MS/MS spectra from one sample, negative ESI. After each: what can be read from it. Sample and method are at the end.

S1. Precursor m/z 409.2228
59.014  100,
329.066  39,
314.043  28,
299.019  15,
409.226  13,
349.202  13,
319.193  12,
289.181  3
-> Ion formula C22H33O7-; adduct and structure open. Energy setting: 27.5.
Peaks:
59.014 C2H3O2-
319.193 C19H27O4- (loss of C3H6O3)
349.202 C20H29O5- (loss of C2H4O2)
409.226 C22H33O7- (precursor)

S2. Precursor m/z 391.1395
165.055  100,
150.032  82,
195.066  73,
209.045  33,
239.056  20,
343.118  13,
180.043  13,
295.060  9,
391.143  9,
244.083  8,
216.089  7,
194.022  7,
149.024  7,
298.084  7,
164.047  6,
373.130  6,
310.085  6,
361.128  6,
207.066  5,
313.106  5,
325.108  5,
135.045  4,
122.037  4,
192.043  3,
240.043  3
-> Ion formula C20H23O8-; adduct and structure open. Energy setting: 27.5.
Peaks:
135.045 C8H7O2-
149.024 C8H5O3-
150.032 C8H6O3-•
165.055 C9H9O3-
180.043 C9H8O4-•
195.066 C10H11O4-
207.066 C11H11O4-
209.045 C10H9O5-
239.056 C11H11O6-
295.060 C17H11O5- (loss of C3H12O3)
325.108 C19H17O5- (loss of CH6O3)
343.118 C19H19O6- (loss of CH4O2)
361.128 C19H21O7- (loss of CH2O)
373.130 C20H21O7- (loss of H2O)
391.143 C20H23O8- (precursor)

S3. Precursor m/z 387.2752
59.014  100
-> Ion formula C21H39O6-; adduct and structure open. Energy setting: 27.5.
Peaks:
59.014 C2H3O2-

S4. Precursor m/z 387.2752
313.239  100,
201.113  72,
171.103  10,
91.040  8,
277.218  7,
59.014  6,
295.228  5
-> Ion formula C21H39O6-; adduct and structure open. Class: Fatty Acyls. Energy setting: 27.5.
Peaks:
59.014 C2H3O2-
91.040 C3H7O3-
171.103 C9H15O3-
201.113 C10H17O4-
277.218 C18H29O2-
295.228 C18H31O3- (loss of C3H8O3)
313.239 C18H33O4- (loss of C3H6O2)

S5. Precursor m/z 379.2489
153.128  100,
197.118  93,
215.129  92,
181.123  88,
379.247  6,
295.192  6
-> Ion formula C22H35O5-; adduct and structure open. Energy setting: 27.5.
Peaks:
153.128 C10H17O-
181.123 C11H17O2-
197.118 C11H17O3-
215.129 C11H19O4-
295.192 C17H27O4- (loss of C5H8O)
379.247 C22H35O5- (precursor)

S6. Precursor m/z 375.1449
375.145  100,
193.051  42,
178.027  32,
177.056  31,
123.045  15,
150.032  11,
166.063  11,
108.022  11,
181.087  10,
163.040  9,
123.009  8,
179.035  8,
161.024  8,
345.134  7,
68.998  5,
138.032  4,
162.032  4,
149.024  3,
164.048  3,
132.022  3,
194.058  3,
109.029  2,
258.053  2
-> Ion formula C20H23O7-; adduct and structure open. Energy setting: 27.5.
Peaks:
68.998 C3HO2-
108.022 C6H4O2-•
109.029 C6H5O2-
123.045 C7H7O2-
149.024 C8H5O3-
150.032 C8H6O3-•
161.024 C9H5O3-
163.040 C9H7O3-
166.063 C9H10O3-•
177.056 C10H9O3-
178.027 C9H6O4-•
179.035 C9H7O4-
181.087 C10H13O3-
193.051 C10H9O4-
345.134 C19H21O6- (loss of CH2O)
375.145 C20H23O7- (precursor)

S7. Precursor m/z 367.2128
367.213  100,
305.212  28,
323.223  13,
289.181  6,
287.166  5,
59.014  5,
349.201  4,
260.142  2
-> Ion formula C20H31O6-; adduct and structure open. Energy setting: 27.5.
Peaks:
59.014 C2H3O2-
287.166 C18H23O3- (loss of C2H8O3)
289.181 C18H25O3- (loss of C2H6O3)
305.212 C19H29O3- (loss of CH2O3)
323.223 C19H31O4- (loss of CO2)
349.201 C20H29O5- (loss of H2O)
367.213 C20H31O6- (precursor)

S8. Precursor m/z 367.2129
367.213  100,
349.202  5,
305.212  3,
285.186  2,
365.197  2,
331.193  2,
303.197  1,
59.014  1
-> Ion formula C20H31O6-; adduct and structure open. Energy setting: 27.5.
Peaks:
59.014 C2H3O2-
285.186 C19H25O2- (loss of CH6O4)
303.197 C19H27O3- (loss of CH2O2 + H2O)
305.212 C19H29O3- (loss of CH2O3)
331.193 C20H27O4- (loss of 2 H2O)
349.202 C20H29O5- (loss of H2O)
367.213 C20H31O6- (precursor)

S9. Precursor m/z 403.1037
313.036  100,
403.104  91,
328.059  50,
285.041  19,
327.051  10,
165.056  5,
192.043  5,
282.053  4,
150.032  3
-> Ion formula C20H19O9-; adduct and structure open. Class: Flavonoids. Energy setting: 27.5.
Peaks:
165.056 C9H9O3-
285.041 C15H9O6-
313.036 C16H9O7- (loss of C4H10O2)
327.051 C17H11O7- (loss of C3H8O2)
328.059 C17H12O7-•
403.104 C20H19O9- (precursor)

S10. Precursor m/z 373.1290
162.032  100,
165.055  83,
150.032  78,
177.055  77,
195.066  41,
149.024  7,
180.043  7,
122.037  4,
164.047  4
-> Ion formula C20H21O7-; adduct and structure open. Energy setting: 27.5.
Peaks:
149.024 C8H5O3-
150.032 C8H6O3-•
162.032 C9H6O3-•
165.055 C9H9O3-
177.055 C10H9O3-
195.066 C10H11O4-

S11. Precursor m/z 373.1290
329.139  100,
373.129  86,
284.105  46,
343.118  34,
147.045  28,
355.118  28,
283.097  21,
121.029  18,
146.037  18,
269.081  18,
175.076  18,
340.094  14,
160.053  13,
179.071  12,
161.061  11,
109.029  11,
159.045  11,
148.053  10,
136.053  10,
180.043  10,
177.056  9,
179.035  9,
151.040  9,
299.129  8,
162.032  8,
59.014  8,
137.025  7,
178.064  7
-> Likely formula C20H22O7 ([M-H]-, ion C20H21O7-). Energy setting: 27.5.
Peaks:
59.014 C2H3O2-
109.029 C6H5O2-
121.029 C7H5O2-
136.053 C8H8O2-•
137.025 C7H5O3-
146.037 C9H6O2-•
147.045 C9H7O2-
148.053 C9H8O2-•
151.040 C8H7O3-
159.045 C10H7O2-
160.053 C10H8O2-•
161.061 C10H9O2-
175.076 C11H11O2-
177.056 C10H9O3-
179.035 C9H7O4-
179.071 C10H11O3-
180.043 C9H8O4-•
269.081 C16H13O4-
283.097 C17H15O4- (loss of C3H6O3)
284.105 C17H16O4-•
299.129 C18H19O4- (loss of C2H2O3)
329.139 C19H21O5- (loss of CO2)
340.094 C19H16O6-•
343.118 C19H19O6- (loss of CH2O)
355.118 C20H19O6- (loss of H2O)
373.129 C20H21O7- (precursor)
Possible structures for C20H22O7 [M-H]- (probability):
lariciresinoic acid, COc1cc(CC2COC(c3ccc(O)c(OC)c3)C2C(=O)O)ccc1O: 0.13
isohydroxymatairesinol, COc1cc(CC2C(=O)OC(c3ccc(O)c(OC)c3)C2CO)ccc1O: 0.05
not listed: 0.82

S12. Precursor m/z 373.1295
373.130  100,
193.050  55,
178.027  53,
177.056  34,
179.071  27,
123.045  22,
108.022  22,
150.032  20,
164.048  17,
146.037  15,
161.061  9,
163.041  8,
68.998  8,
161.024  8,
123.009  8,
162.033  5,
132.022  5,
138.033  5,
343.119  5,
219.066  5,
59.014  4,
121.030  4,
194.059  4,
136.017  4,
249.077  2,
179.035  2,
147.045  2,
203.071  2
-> Ion formula C20H21O7-; adduct and structure open. Energy setting: 27.5.
Peaks:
59.014 C2H3O2-
68.998 C3HO2-
108.022 C6H4O2-•
121.030 C7H5O2-
123.045 C7H7O2-
146.037 C9H6O2-•
150.032 C8H6O3-•
161.024 C9H5O3-
161.061 C10H9O2-
163.041 C9H7O3-
164.048 C9H8O3-•
177.056 C10H9O3-
178.027 C9H6O4-•
179.071 C10H11O3-
193.050 C10H9O4-
219.066 C12H11O4-
343.119 C19H19O6- (loss of CH2O)
373.130 C20H21O7- (precursor)

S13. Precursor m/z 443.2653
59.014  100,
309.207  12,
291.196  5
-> Ion formula C23H39O8-; adduct and structure open. Energy setting: 27.5.
Peaks:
59.014 C2H3O2-
291.196 C18H27O3-
309.207 C18H29O4-

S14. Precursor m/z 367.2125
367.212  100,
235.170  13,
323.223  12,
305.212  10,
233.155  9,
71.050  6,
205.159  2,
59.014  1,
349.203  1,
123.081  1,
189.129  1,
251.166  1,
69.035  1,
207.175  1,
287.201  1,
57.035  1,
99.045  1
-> Ion formula C20H31O6-; adduct and structure open. Energy setting: 27.5.
Peaks:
59.014 C2H3O2-
69.035 C4H5O-
71.050 C4H7O-
123.081 C8H11O-
189.129 C13H17O-
207.175 C14H23O-
233.155 C15H21O2-
235.170 C15H23O2-
251.166 C15H23O3-
287.201 C19H27O2- (loss of CH4O4)
305.212 C19H29O3- (loss of CH2O3)
323.223 C19H31O4- (loss of CO2)
349.203 C20H29O5- (loss of H2O)
367.212 C20H31O6- (precursor)

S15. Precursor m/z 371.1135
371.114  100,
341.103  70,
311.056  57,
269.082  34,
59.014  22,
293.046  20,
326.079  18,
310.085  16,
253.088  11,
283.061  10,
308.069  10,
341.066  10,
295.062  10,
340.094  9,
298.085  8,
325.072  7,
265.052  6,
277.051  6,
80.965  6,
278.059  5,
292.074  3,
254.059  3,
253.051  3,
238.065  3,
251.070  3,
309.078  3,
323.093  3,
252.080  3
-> Likely formula C20H20O7 ([M-H]-, ion C20H19O7-). Energy setting: 27.5.
Peaks:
59.014 C2H3O2-
253.051 C15H9O4-
253.088 C16H13O3-
265.052 C16H9O4-
269.082 C16H13O4-
277.051 C17H9O4- (loss of C3H10O3)
283.061 C16H11O5- (loss of C4H8O2)
293.046 C17H9O5- (loss of C3H10O2)
295.062 C17H11O5- (loss of C3H8O2)
298.085 C17H14O5-•
308.069 C18H12O5-•
310.085 C18H14O5-•
311.056 C17H11O6- (loss of C3H8O)
325.072 C18H13O6- (loss of C2H6O)
326.079 C18H14O6-•
340.094 C19H16O6-•
341.066 C18H13O7- (loss of C2H6)
341.103 C19H17O6- (loss of CH2O)
371.114 C20H19O7- (precursor)

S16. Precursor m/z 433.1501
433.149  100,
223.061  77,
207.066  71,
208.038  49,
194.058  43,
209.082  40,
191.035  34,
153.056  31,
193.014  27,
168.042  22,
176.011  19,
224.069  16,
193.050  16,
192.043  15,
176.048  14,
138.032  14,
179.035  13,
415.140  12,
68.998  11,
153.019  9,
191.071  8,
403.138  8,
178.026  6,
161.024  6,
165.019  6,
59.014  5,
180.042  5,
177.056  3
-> Ion formula C22H25O9-; adduct and structure open. Energy setting: 27.5.
Peaks:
59.014 C2H3O2-
68.998 C3HO2-
138.032 C7H6O3-•
153.019 C7H5O4-
153.056 C8H9O3-
161.024 C9H5O3-
165.019 C8H5O4-
168.042 C8H8O4-•
176.048 C10H8O3-•
179.035 C9H7O4-
191.035 C10H7O4-
191.071 C11H11O3-
192.043 C10H8O4-•
193.014 C9H5O5-
193.050 C10H9O4-
194.058 C10H10O4-•
207.066 C11H11O4-
208.038 C10H8O5-•
209.082 C11H13O4-
223.061 C11H11O5-
224.069 C11H12O5-•
415.140 C22H23O8- (loss of H2O)
433.149 C22H25O9- (precursor)

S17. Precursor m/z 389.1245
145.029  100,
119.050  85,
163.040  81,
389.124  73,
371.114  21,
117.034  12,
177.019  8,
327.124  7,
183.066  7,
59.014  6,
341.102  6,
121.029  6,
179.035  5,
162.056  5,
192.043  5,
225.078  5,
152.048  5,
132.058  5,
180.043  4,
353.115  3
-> Likely formula C20H22O8 ([M-H]-, ion C20H21O8-). Class: Cinnamic acids and derivatives. Energy setting: 27.5.
Peaks:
59.014 C2H3O2-
117.034 C8H5O-
119.050 C8H7O-
121.029 C7H5O2-
145.029 C9H5O2-
163.040 C9H7O3-
177.019 C9H5O4-
179.035 C9H7O4-
183.066 C9H11O4-
225.078 C11H13O5-
327.124 C19H19O5- (loss of CH2O3)
341.102 C19H17O6- (loss of CH4O2)
371.114 C20H19O7- (loss of H2O)
389.124 C20H21O8- (precursor)
Possible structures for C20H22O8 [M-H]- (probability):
COc1cc(C(O)C(CO)OC(=O)C=Cc2ccc(O)cc2)cc(OC)c1O (in silico): 0.09
COc1cc(C(O)C(O)COC(=O)C=Cc2ccc(O)cc2)cc(OC)c1O (in silico): 0.05
not listed: 0.86

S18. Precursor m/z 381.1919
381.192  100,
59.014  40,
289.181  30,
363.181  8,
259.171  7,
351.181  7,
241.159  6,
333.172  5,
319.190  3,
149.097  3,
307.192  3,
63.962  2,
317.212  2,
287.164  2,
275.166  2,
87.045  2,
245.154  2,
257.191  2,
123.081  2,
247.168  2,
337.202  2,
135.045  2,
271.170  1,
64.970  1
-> Ion formula C20H29O7-; adduct and structure open. Energy setting: 27.5.
Peaks:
59.014 C2H3O2-
87.045 C4H7O2-
123.081 C8H11O-
149.097 C10H13O-
241.159 C17H21O-
245.154 C16H21O2-
257.191 C18H25O-
259.171 C17H23O2-
275.166 C17H23O3-
289.181 C18H25O3- (loss of C2H4O4)
307.192 C18H27O4- (loss of C2H2O3)
333.172 C19H25O5- (loss of CH4O2)
337.202 C19H29O5- (loss of CO2)
351.181 C19H27O6- (loss of CH2O)
363.181 C20H27O6- (loss of H2O)
381.192 C20H29O7- (precursor)

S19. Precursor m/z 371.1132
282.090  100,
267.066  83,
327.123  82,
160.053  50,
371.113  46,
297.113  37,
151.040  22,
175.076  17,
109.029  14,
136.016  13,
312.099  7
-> Likely formula C20H20O7 ([M-H]-, ion C20H19O7-). Energy setting: 27.5.
Peaks:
109.029 C6H5O2-
136.016 C7H4O3-•
151.040 C8H7O3-
160.053 C10H8O2-•
175.076 C11H11O2-
267.066 C16H11O4-
282.090 C17H14O4-•
297.113 C18H17O4- (loss of C2H2O3)
327.123 C19H19O5- (loss of CO2)
371.113 C20H19O7- (precursor)
Possible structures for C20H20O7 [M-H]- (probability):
COc1cc(C2OC(=O)C3C(c4ccc(O)c(OC)c4)OCC23)ccc1O: 0.43
COc1cc(C2OC(c3ccc(O)c(OC)c3)C3C(=O)OCC23)ccc1O: 0.08
COc1cc(C=C2C(=O)OC(c3ccc(O)c(OC)c3)C2CO)ccc1O: 0.03
not listed: 0.46

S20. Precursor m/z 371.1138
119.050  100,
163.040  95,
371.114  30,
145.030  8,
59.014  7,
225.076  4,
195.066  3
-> Likely formula C20H20O7 ([M-H]-, ion C20H19O7-). Class: Cinnamic acids and derivatives. Energy setting: 27.5.
Peaks:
59.014 C2H3O2-
119.050 C8H7O-
145.030 C9H5O2-
163.040 C9H7O3-
225.076 C11H13O5-
371.114 C20H19O7- (precursor)
Possible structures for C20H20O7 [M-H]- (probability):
COc1cc(C(=O)CCOC(=O)C=Cc2ccc(O)cc2)cc(OC)c1O (in silico): 0.18
not listed: 0.82

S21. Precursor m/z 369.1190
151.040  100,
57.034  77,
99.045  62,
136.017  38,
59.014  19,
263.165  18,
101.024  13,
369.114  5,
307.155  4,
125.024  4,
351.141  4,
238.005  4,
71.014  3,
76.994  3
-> Ion formula probably C17H21O9-. Energy setting: 27.5.
Peaks:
57.034 C3H5O-
59.014 C2H3O2-
99.045 C5H7O2-
101.024 C4H5O3-
136.017 C7H4O3-•
151.040 C8H7O3-

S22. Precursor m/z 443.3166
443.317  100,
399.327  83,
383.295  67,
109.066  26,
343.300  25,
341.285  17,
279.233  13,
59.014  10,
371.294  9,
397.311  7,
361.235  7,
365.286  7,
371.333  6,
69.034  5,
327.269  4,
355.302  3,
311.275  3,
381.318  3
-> Ion formula C28H43O4-; adduct and structure open. Energy setting: 27.5.
Peaks:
59.014 C2H3O2-
69.034 C4H5O-
109.066 C7H9O-
279.233 C18H31O2-
327.269 C23H35O-
341.285 C24H37O-
343.300 C24H39O-
355.302 C25H39O- (loss of C3H4O3)
365.286 C26H37O- (loss of C2H6O3)
371.294 C25H39O2- (loss of C3H4O2)
371.333 C26H43O- (loss of C2O3)
383.295 C26H39O2- (loss of C2H4O2)
397.311 C27H41O2- (loss of CH2O2)
399.327 C27H43O2- (loss of CO2)
443.317 C28H43O4- (precursor)

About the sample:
Species named by the depositors: Oryza sativa
Instrument: Q Exactive
Dataset: Reference metabolome of Oryza sativa, several tissues, redundant spectra removed
